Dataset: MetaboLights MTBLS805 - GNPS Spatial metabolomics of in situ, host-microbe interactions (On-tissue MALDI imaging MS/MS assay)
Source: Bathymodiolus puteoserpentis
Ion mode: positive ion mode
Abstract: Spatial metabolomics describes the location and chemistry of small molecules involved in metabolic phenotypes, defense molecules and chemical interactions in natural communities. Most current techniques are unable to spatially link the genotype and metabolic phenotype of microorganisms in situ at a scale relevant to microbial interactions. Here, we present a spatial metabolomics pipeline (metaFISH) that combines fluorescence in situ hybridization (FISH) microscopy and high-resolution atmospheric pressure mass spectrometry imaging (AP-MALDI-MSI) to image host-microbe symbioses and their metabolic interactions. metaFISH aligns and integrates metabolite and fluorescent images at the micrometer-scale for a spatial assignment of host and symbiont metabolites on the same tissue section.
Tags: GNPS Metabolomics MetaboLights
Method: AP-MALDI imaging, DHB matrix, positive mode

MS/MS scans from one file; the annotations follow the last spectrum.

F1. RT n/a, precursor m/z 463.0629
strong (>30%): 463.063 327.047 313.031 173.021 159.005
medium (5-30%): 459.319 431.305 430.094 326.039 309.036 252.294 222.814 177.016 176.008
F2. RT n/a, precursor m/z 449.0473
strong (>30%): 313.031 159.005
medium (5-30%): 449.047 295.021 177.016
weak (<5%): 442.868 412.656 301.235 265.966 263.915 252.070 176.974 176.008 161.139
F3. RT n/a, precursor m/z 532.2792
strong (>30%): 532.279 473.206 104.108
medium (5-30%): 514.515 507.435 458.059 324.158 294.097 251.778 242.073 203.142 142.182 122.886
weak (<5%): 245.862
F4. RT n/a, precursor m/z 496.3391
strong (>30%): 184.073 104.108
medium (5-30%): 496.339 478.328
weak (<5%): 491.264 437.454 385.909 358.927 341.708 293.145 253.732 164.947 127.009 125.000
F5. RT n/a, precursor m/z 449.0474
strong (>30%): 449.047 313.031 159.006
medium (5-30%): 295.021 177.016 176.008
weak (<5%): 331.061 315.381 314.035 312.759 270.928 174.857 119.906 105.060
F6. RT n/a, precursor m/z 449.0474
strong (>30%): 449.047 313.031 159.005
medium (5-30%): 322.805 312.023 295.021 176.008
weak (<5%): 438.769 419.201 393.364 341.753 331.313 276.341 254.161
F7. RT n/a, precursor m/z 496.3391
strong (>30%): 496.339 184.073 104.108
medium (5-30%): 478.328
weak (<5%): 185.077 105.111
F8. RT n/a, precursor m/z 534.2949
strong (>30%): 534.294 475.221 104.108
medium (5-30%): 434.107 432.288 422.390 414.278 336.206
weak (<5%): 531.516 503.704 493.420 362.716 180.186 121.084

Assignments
F1 (463.0629): Ion C22H16NaO10+, likely [M+Na]+ of C22H16O10; structure open.
Assigned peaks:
- 463.063: C22H16NaO10+ precursor
- 327.047: C15H12NaO7+
- 313.031: C14H10NaO7+
- 309.036: C15H10NaO6+
- 177.016: C7H6NaO4+
- 173.021: C8H6NaO3+
- 159.005: C7H4NaO3+
F2 (449.0473): Ion C21H14NaO10+, likely [M+Na]+ of C21H14O10; structure open.
Assigned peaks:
- 449.047: C21H14NaO10+ precursor
- 313.031: C14H10NaO7+
- 295.021: C14H8NaO6+
- 177.016: C7H6NaO4+
- 159.005: C7H4NaO3+
F3 (532.2792): Unassigned.
F4 (496.3391): Level 3: LPC 16:0 | C24H50NO7P | [M+H]+.
Assigned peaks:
- 496.339: C24H51NO7P+ precursor
- 478.328: C24H49NO6P+ (H2O lost)
- 184.073: C5H15NO4P+
- 104.108: C5H14NO+
F5 (449.0474): Ion C21H14NaO10+, likely [M+Na]+ of C21H14O10; structure open. Confidence 0.96.
Assigned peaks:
- 449.047: C21H14NaO10+ precursor
- 313.031: C14H10NaO7+
- 295.021: C14H8NaO6+
- 177.016: C7H6NaO4+
- 176.008: C7H5NaO4+•
- 159.006: C7H4NaO3+
F6 (449.0474): Ion C21H14NaO10+, likely [M+Na]+ of C21H14O10; structure open.
Assigned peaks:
- 449.047: C21H14NaO10+ precursor
- 313.031: C14H10NaO7+
- 295.021: C14H8NaO6+
- 176.008: C7H5NaO4+•
- 159.005: C7H4NaO3+
F7 (496.3391): Level 3: LPC 16:0 | C24H50NO7P | [M+H]+. Branching and the place of the chain on the backbone are not determined.
Assigned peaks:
- 496.339: C24H51NO7P+ precursor
- 478.328: C24H49NO6P+ (H2O lost)
- 184.073: C5H15NO4P+
- 104.108: C5H14NO+
F8 (534.2949): Unknown.
